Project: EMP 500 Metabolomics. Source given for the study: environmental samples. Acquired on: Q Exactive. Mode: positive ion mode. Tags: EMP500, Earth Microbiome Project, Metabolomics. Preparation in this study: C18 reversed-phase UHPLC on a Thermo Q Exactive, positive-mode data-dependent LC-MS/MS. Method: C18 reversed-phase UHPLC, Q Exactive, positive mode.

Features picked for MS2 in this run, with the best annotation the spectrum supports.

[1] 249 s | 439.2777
81.070 (89, C6H9+), 93.070 (83, C7H9+), 95.086 (121, C7H11+), 99.044 (43, C5H7O2+), 105.070 (42, C8H9+), 107.086 (76, C8H11+), 109.101 (58, C8H13+), 111.080 (44, C7H11O+), 119.086 (41, C9H11+), 121.101 (75, C9H13+), 125.096 (44, C8H13O+), 128.032 (183, C3H7NNaO3+), 133.101 (39, C10H13+), 149.132 (38, C11H17+), 159.117 (45, C12H15+), 161.133 (39, C12H17+), 180.989 (52), 191.179 (56, C14H23+), 203.180 (82, C15H23+), 352.247 (146), 421.262 (60), 439.278 (999, precursor)
ID: Ion C21H40N2NaO6+, likely [M+Na]+ of C21H40N2O6; structure open. Likely class: Carboxylic acids and derivatives. This ion alone may not settle the call. Confidence 0.93.

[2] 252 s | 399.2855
71.086 (67, C5H11+), 73.029 (999, C3H5O2+), 81.070 (106, C6H9+), 83.086 (58, C6H11+), 89.060 (924), 93.070 (57, C7H9+), 95.086 (115, C7H11+), 97.102 (60, C7H13+), 107.085 (102, C8H11+), 109.101 (65, C8H13+), 111.044 (62, C6H7O2+), 116.034 (166, C4H6NO3+), 119.086 (64, C9H11+), 121.101 (66, C9H13+), 125.096 (74, C8H13O+), 133.086 (463), 133.101 (74, C10H13+), 145.061 (941, C5H9N2O3+), 177.113 (93), 209.117 (67, C12H17O3+), 381.272 (94), 399.284 (67, precursor)
ID: Ion formula C21H39N2O5+; adduct and structure open. This ion alone may not settle the call. Confidence 0.92.

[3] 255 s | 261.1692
57.070 (199, C4H9+), 61.029 (158, C2H5O2+), 71.013 (132, C3H3O2+), 89.023 (411, C3H5O3+), 103.039 (999, C4H7O3+), 145.086 (68, C7H13O3+)
ID: Ion C13H25O5+, likely [M+H]+ of C13H24O5; structure open. Confidence 0.83.

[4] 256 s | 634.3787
55.055 (121, C4H7+), 67.055 (106, C5H7+), 79.054 (80, C6H7+), 81.070 (91, C6H9+), 83.086 (147, C6H11+), 93.070 (96, C7H9+), 95.085 (88, C7H11+), 97.101 (537, C7H13+), 107.085 (248, C8H11+), 109.101 (100, C8H13+), 125.096 (876, C8H13O+), 135.080 (138, C9H11O+), 153.091 (211, C9H13O2+), 171.102 (160, C9H15O3+), 189.112 (572, C9H17O4+), 203.128 (154, C10H19O4+), 227.128 (999, C12H19O4+), 245.137 (85, C12H21O5+), 397.222 (378, C21H33O7+), 415.234 (240, C21H35O8+), 429.248 (486, C22H37O8+), 599.342 (111, C31H51O11+ (H2O + NH3 lost))
ID: Ion C31H56NO12+, likely [M+NH4]+ of C31H52O12; structure open. Confidence 0.99.

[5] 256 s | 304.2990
58.066 (171, C3H8N+), 91.054 (505, C7H7+), 212.237 (253, C14H30N+ (C7H8 lost)), 304.299 (999, precursor)
ID: Ion formula C21H38N+; adduct and structure open. Likely class: Benzene and substituted derivatives. Confidence 1.00.

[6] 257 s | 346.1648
105.034 (51, C7H5O+), 109.101 (47, C8H13+), 119.049 (264, C8H7O+), 125.096 (53, C8H13O+), 133.101 (74, C10H13+), 149.060 (716, C9H9O2+), 151.112 (59, C10H15O+), 163.075 (999, C10H11O2+), 164.079 (43), 203.128 (44, C10H19O4+)
ID: Ion C19H24NO5+, likely [M+NH4]+ of C19H20O5; structure open. Likely class: Benzene and substituted derivatives. Confidence 0.96.
Possible structures for C19H20O5 [M+NH4]+ (probability): 2-(2-benzoyloxyethoxy)ethyl 4-methylbenzoate, Cc1ccc(C(=O)OCCOCCOC(=O)c2ccccc2)cc1 0.39 | Cc1cccc(C(=O)OCCOCCOC(=O)c2ccccc2)c1 (in silico) 0.04 | other 0.57

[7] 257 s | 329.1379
55.018 (46, C3H3O+), 67.055 (42, C5H7+), 73.029 (107, C3H5O2+), 81.070 (72, C6H9+), 89.060 (198), 95.085 (76, C7H11+), 105.033 (103, C7H5O+), 109.101 (55, C8H13+), 119.049 (368, C8H7O+), 121.101 (41, C9H13+), 125.096 (148, C8H13O+), 133.086 (108), 149.060 (761, C9H9O2+), 163.075 (999, C10H11O2+), 164.079 (41), 279.231 (50), 283.175 (69)
ID: Ion C19H21O5+, likely [M+H]+ of C19H20O5; structure open. Likely class: Benzene and substituted derivatives. Confidence 0.96.

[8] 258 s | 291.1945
55.055 (93, C4H7+), 67.055 (252, C5H7+), 71.086 (195, C5H11+), 79.054 (186, C6H7+), 81.070 (186, C6H9+), 93.070 (236, C7H9+), 95.085 (109, C7H11+), 99.080 (109, C6H11O+), 107.086 (288, C8H11+), 109.101 (155, C8H13+), 121.101 (105, C9H13+), 125.096 (145), 135.081 (156, C9H11O+), 151.112 (159, C10H15O+), 165.091 (909, C10H13O2+), 171.102 (149), 177.128 (111, C12H17O+), 193.122 (999, C12H17O2+ (C6H10O lost)), 245.190 (179), 263.200 (93), 273.184 (86, C18H25O2+ (H2O lost)), 291.194 (653, precursor)
ID: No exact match. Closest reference: FA 18:3;O ([M+H-H2O]+ 277.2162), shifted by +13.9793 (+O -H2). That gives C18H27O3+. The scaffold is a hypothesis.

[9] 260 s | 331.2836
55.055 (261, C4H7+), 57.070 (301, C4H9+), 67.055 (287, C5H7+), 69.070 (749, C5H9+), 81.070 (666, C6H9+), 83.086 (771, C6H11+), 95.085 (644, C7H11+), 97.101 (718, C7H13+), 109.101 (480, C8H13+), 111.117 (322, C8H15+), 119.085 (257, C9H11+), 121.101 (365, C9H13+), 123.117 (298, C9H15+), 133.101 (370, C10H13+), 135.117 (293, C10H15+), 147.117 (318, C11H15+), 149.060 (874), 149.132 (312), 161.132 (308, C12H17+), 175.148 (251, C13H19+), 245.226 (999, C18H29+ (CH10O4 lost)), 263.236 (863, C18H31O+ (CH8O3 lost))
ID: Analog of Neodihydroprotolichesterinic acid (CC1C(=O)OC(CCCCCCCCCC(C)(C)C)C1C(=O)O); mass difference +4.0313, +H4. That gives C19H38O4 ([M+H]+). The scaffold is a hypothesis.

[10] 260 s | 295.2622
55.055 (383, C4H7+), 57.070 (444, C4H9+), 67.055 (427, C5H7+), 69.070 (999, C5H9+), 71.086 (366, C5H11+), 81.070 (911, C6H9+), 83.086 (790, C6H11+), 93.070 (372, C7H9+), 95.085 (780, C7H11+), 97.101 (739, C7H13+), 107.085 (409, C8H11+), 109.101 (609, C8H13+), 119.085 (356, C9H11+), 121.101 (541, C9H13+), 123.117 (326, C9H15+), 133.101 (443, C10H13+), 135.117 (428, C10H15+), 147.117 (349, C11H15+), 149.132 (368, C11H17+), 161.133 (357, C12H17+), 245.226 (873, C18H29+ (CH6O2 lost)), 263.237 (639, C18H31O+ (CH4O lost))
ID: Ion formula C19H35O2+; adduct and structure open. Likely class: Fatty Acyls. Confidence 1.00.

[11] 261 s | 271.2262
55.055 (257, C4H7+), 57.070 (207, C4H9+), 67.055 (264, C5H7+), 69.070 (667, C5H9+), 81.070 (759, C6H9+), 83.086 (709, C6H11+), 93.070 (225, C7H9+), 95.086 (999, C7H11+), 97.101 (519, C7H13+), 107.085 (205, C8H11+), 109.101 (638, C8H13+), 111.117 (259), 119.085 (351, C9H11+), 121.101 (364, C9H13+), 123.117 (319, C9H15+), 133.101 (390, C10H13+), 135.117 (405, C10H15+), 147.117 (281, C11H15+), 161.132 (282), 217.195 (701, C16H25+ (3 H2O lost)), 235.206 (383, C16H27O+ (2 H2O lost)), 253.195 (405)
ID: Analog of Nephrosteranic acid (CCCCCCCCCCCC1OC(=O)C(C)C1C(=O)O); mass difference -27.9949, -CO. Ion C16H31O3+, neutral C16H30O3. The scaffold is a hypothesis.

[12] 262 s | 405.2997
81.070 (168, C6H9+), 95.085 (194, C7H11+), 107.085 (225, C8H11+), 119.086 (176, C9H11+), 121.101 (214, C9H13+), 133.101 (169, C10H13+), 145.101 (215, C11H13+), 147.117 (376, C11H15+), 149.133 (152, C11H17+), 159.117 (172, C12H15+), 161.132 (344, C12H17+), 199.148 (187, C15H19+), 201.164 (210, C15H21+), 213.164 (199, C16H21+), 215.179 (411, C16H23+), 309.257 (571, C23H33+ (C2H8O4 lost)), 319.242 (169, C24H31+ (CH10O4 lost)), 327.268 (707, C23H35O+ (C2H6O3 lost)), 337.252 (448, C24H33O+ (CH8O3 lost)), 355.263 (999, C24H35O2+ (CH6O2 lost)), 369.279 (288, C25H37O2+ (2 H2O lost)), 373.274 (518, C24H37O3+ (CH4O lost))
ID: [M+H]+ of methyl (3alpha)-3-hydroxy-12-oxocholan-24-oate (C25H40O4); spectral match. COC(=O)CCC(C)C1CCC2C3CCC4CC(O)CCC4(C)C3CC(=O)C12C

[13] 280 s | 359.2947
67.055 (205, C5H7+), 81.070 (776, C6H9+), 83.086 (208, C6H11+), 93.070 (302, C7H9+), 95.085 (935, C7H11+), 105.033 (209), 107.085 (450, C8H11+), 109.101 (592, C8H13+), 121.101 (707, C9H13+), 123.117 (219, C9H15+), 133.101 (200, C10H13+), 135.117 (999, C10H15+), 147.117 (182, C11H15+), 149.132 (802, C11H17+), 163.075 (596), 163.148 (424, C12H19+), 177.128 (171, C12H17O+), 177.164 (233, C13H21+), 189.164 (168, C14H21+), 195.138 (305, C12H19O2+), 277.216 (176, C18H29O2+ (C6H10 lost)), 359.295 (746, precursor)
ID: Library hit: Lithocholic acid; C24H40O3; [M+H-H2O]+; C12CCC3C(CCC4(C)C(C(C)CCC(=O)O)CCC34)C1(C)CCC(O)C2.

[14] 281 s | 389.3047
81.070 (249, C6H9+), 89.060 (549), 93.070 (116, C7H9+), 95.085 (245, C7H11+), 107.085 (218, C8H11+), 109.101 (169, C8H13+), 121.101 (203, C9H13+), 133.086 (350), 133.101 (164, C10H13+), 135.117 (282, C10H15+), 147.117 (180, C11H15+), 149.133 (182, C11H17+), 161.132 (199, C12H17+), 175.148 (160, C13H19+), 201.164 (140, C15H21+), 215.180 (203, C16H23+), 229.195 (135, C17H25+), 235.169 (115, C15H23O2+), 243.211 (116, C18H27+), 321.257 (170, C24H33+ (CH8O3 lost)), 339.268 (193, C24H35O+ (CH6O2 lost)), 371.295 (999, C25H39O2+ (H2O lost))
ID: Ion formula C25H41O3+; adduct and structure open. Likely class: Steroids and steroid derivatives. Confidence 1.00.
Possible structures for C25H42O4 [M+H-H2O]+ (probability): Methyl Deoxycholate, COC(=O)CCC(C)C1CCC2C3CCC4CC(O)CCC4(C)C3CC(O)C12C 0.23 | COC1CCC2(C)C(CCC3C2CC(O)C2(C)C(C(C)CCC(=O)O)CCC32)C1 0.03 | other 0.74

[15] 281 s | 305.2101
57.070 (80, C4H9+), 71.086 (67), 81.070 (48, C6H9+), 89.060 (212), 91.054 (109), 93.070 (51, C7H9+), 95.085 (84, C7H11+), 149.096 (999, C10H13O+), 150.100 (48), 151.097 (66), 305.208 (73, precursor)
ID: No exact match. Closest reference: 5'-Carboxy-alpha-chromanol, Cc1c(C)c2c(c(C)c1O)CCC(C)(CCCC(C)C(=O)O)O2 ([M+H]+ 321.2060), shifted by -15.9949 (-O). That gives C19H28O3 ([M+H]+). The link is tentative.

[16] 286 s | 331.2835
55.055 (195, C4H7+), 57.070 (487, C4H9+), 67.055 (255, C5H7+), 69.070 (578, C5H9+), 71.086 (517, C5H11+), 81.070 (626, C6H9+), 83.086 (598, C6H11+), 91.054 (273, C7H7+), 95.085 (588, C7H11+), 97.101 (607, C7H13+), 107.085 (198, C8H11+), 109.101 (378, C8H13+), 111.117 (297, C8H15+), 119.086 (188, C9H11+), 123.117 (237, C9H15+), 133.101 (233, C10H13+), 141.127 (201), 147.117 (206, C11H15+), 149.060 (999), 155.143 (179), 245.226 (363, C18H29+ (CH10O4 lost)), 263.236 (253, C18H31O+ (CH8O3 lost))
ID: Level 3: related to the [M+CH3OH+H]+ ion of Nephromopsic acid, CCCCCCCCCCCCCC1OC(=O)C(C)C1C(=O)O, with -CO (-27.9949 Da). That gives C18H34O3 ([M+CH3OH+H]+). The formula is firmer than the structure.

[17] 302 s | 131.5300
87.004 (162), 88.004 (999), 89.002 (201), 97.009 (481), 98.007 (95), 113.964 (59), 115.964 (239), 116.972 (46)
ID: Unassigned.

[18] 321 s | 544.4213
57.070 (385, C4H9+), 71.086 (306, C5H11+), 85.101 (221, C6H13+), 87.044 (90, C4H7O2+), 89.060 (999), 93.070 (71, C7H9+), 119.085 (105, C9H11+), 121.065 (489, C8H9O+), 133.086 (560), 147.080 (72, C10H11O+), 165.091 (409, C10H13O2+), 177.112 (125), 209.117 (112, C12H17O3+), 289.252 (145, C20H33O+), 333.279 (185), 359.207 (326, C18H31O7+), 447.345 (74, C28H47O4+ (C2H11NO3 lost)), 527.394 (90, C30H55O7+ (NH3 lost))
ID: Ion C30H58NO7+, likely [M+NH4]+ of C30H54O7; structure open. Confidence 0.99.

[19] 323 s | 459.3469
69.070 (83, C5H9+), 73.029 (130, C3H5O2+), 81.070 (95, C6H9+), 83.086 (58, C6H11+), 87.044 (56, C4H7O2+), 89.060 (718), 95.085 (99, C7H11+), 97.101 (64, C7H13+), 109.101 (64, C8H13+), 123.117 (44, C9H15+), 133.086 (369), 149.096 (103, C10H13O+), 163.112 (60, C11H15O+), 165.091 (999, C10H13O2+), 177.091 (80, C11H13O2+), 177.112 (73), 191.107 (87, C12H15O2+), 199.111 (64, C14H15O+), 203.107 (62, C13H15O2+), 205.123 (128, C13H17O2+), 441.337 (109, C29H45O3+ (H2O lost)), 447.347 (46)
ID: Ion C29H47O4+, likely [M+H]+ of C29H46O4; structure open. Likely class: Prenol lipids. Confidence 0.94.
Possible structures for C29H46O4 [M+H]+ (probability): CC(=CCCC(C)CCCC(C)CCCC1(C)CCc2c(C)c(O)c(C)c(C)c2O1)C(=O)O (in silico) 0.12 | Cc1c(C)c2c(c(C=O)c1O)CCC(C)(C(=O)CCC(C)CCCC(C)CCCC(C)C)O2 0.03 | other 0.85

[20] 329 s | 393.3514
81.070 (198, C6H9+), 95.086 (448, C7H11+), 97.101 (135, C7H13+), 107.085 (170, C8H11+), 109.101 (395, C8H13+), 121.101 (222, C9H13+), 123.117 (198, C9H15+), 133.101 (174, C10H13+), 135.117 (167, C10H15+), 163.148 (538, C12H19+), 177.164 (504, C13H21+), 189.164 (191, C14H21+), 191.180 (134, C14H23+), 203.180 (178, C15H23+), 215.180 (156, C16H23+), 217.195 (124, C16H25+), 229.195 (199, C17H25+), 243.211 (142, C18H27+), 255.210 (141, C19H27+), 297.257 (171, C22H33+ (C7H12 lost)), 311.273 (187, C23H35+ (C6H10 lost)), 393.351 (999, precursor)
ID: Ion formula C29H45+; adduct and structure open. Confidence 1.00.

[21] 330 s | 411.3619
81.070 (344, C6H9+), 95.085 (999, C7H11+), 107.085 (380, C8H11+), 109.101 (912, C8H13+), 119.086 (415, C9H11+), 121.101 (444, C9H13+), 123.117 (319, C9H15+), 133.101 (525, C10H13+), 135.117 (377, C10H15+), 147.117 (309, C11H15+), 149.133 (306, C11H17+), 161.132 (398, C12H17+), 163.148 (310, C12H19+), 175.148 (426, C13H19+), 177.164 (428, C13H21+), 189.164 (595, C14H21+), 201.164 (233, C15H21+), 203.179 (620, C15H23+), 217.195 (365, C16H25+), 257.226 (275), 393.352 (246), 411.362 (451, precursor)
ID: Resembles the [M+H-H2O]+ spectrum of Beta-Boswellic acid (CC1CCC2(C)CCC3(C)C(=CCC4C5(C)CCC(O)C(C)(C(=O)O)C5CCC43C)C2C1C, m/z 439.3571); the precursor differs by -CO. That gives C29H47O+. The formula is firmer than the structure.

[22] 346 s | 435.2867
67.054 (74, C5H7+), 69.070 (63, C5H9+), 73.029 (61, C3H5O2+), 80.948 (79), 81.070 (143, C6H9+), 83.086 (82, C6H11+), 89.060 (150), 95.085 (151, C7H11+), 97.101 (65, C7H13+), 109.101 (107, C8H13+), 113.000 (923, CH6O4P+), 123.117 (66, C9H15+), 133.086 (74), 169.026 (999, C4H10O5P+), 187.037 (144, C4H12O6P+), 195.123 (63)
ID: Ion C22H44O6P+, likely [M+H]+ of C22H43O6P; structure open. Confidence 0.96.
Possible structures for C22H43O6P [M+H]+ (probability): CCCCCCCCC=CCCCCCCC=COCC(O)COP(=O)(O)OC (in silico) 0.15 | other 0.85

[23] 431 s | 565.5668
281.295 (340, C18H37N2+), 282.279 (999, C18H36NO+), 283.282 (97), 299.305 (236, C18H39N2O+), 309.326 (329, C20H41N2+), 310.310 (973, C20H40NO+), 311.314 (95), 327.337 (213, C20H43N2O+), 565.568 (80, precursor)
ID: Ion formula C36H73N2O2+; adduct and structure open. Likely class: Fatty Acyls. Confidence 1.00.

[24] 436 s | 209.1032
87.044 (122, C4H7O2+), 150.066 (999, C7H8N3O+ (C2H5NO lost)), 150.102 (41, C8H12N3+ (CHNO2 lost)), 168.077 (210, C7H10N3O2+ (C2H3N lost)), 175.097 (71)
ID: Ion formula probably C9H13N4O2+. Confidence 0.63.

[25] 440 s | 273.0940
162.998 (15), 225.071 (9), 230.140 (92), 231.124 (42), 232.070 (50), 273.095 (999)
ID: No annotation.

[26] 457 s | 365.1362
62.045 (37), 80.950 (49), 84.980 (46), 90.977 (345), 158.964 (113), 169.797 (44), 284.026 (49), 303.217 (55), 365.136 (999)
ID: No annotation.

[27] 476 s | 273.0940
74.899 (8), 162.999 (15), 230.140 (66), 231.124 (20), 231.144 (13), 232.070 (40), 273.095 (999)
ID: No confident match or formula.

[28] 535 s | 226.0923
69.034 (158, C4H5O+), 73.028 (218, C3H5O2+), 81.034 (262, C5H5O+), 85.028 (377, C4H5O2+), 87.044 (275, C4H7O2+), 97.028 (999, C5H5O2+), 99.044 (429, C5H7O2+), 109.028 (630, C6H5O2+), 127.039 (900, C6H7O3+ (CH9NO4 lost)), 145.049 (520, C6H9O4+ (CH7NO3 lost)), 152.963 (447), 167.071 (249), 168.958 (507), 170.974 (332), 173.045 (460, C7H9O5+ (2 H2O + NH3 lost)), 184.970 (237), 186.969 (325), 191.055 (522, C7H11O6+ (H2O + NH3 lost)), 196.953 (319), 203.938 (468), 208.944 (424), 221.905 (271)
ID: Ion C7H16NO7+, likely [M+NH4]+ of C7H12O7; structure open. Confidence 0.99.
Possible structures for C7H12O7 [M+NH4]+ (probability): [(2R,3R,4S,5R)-2,3,4,5-tetrahydroxy-6-oxohexyl] formate, O=COCC(O)C(O)C(O)C(O)C=O 0.16 | (2,3,4,5,6-pentahydroxycyclohexyl) formate, O=COC1C(O)C(O)C(O)C(O)C1O 0.10 | other 0.74
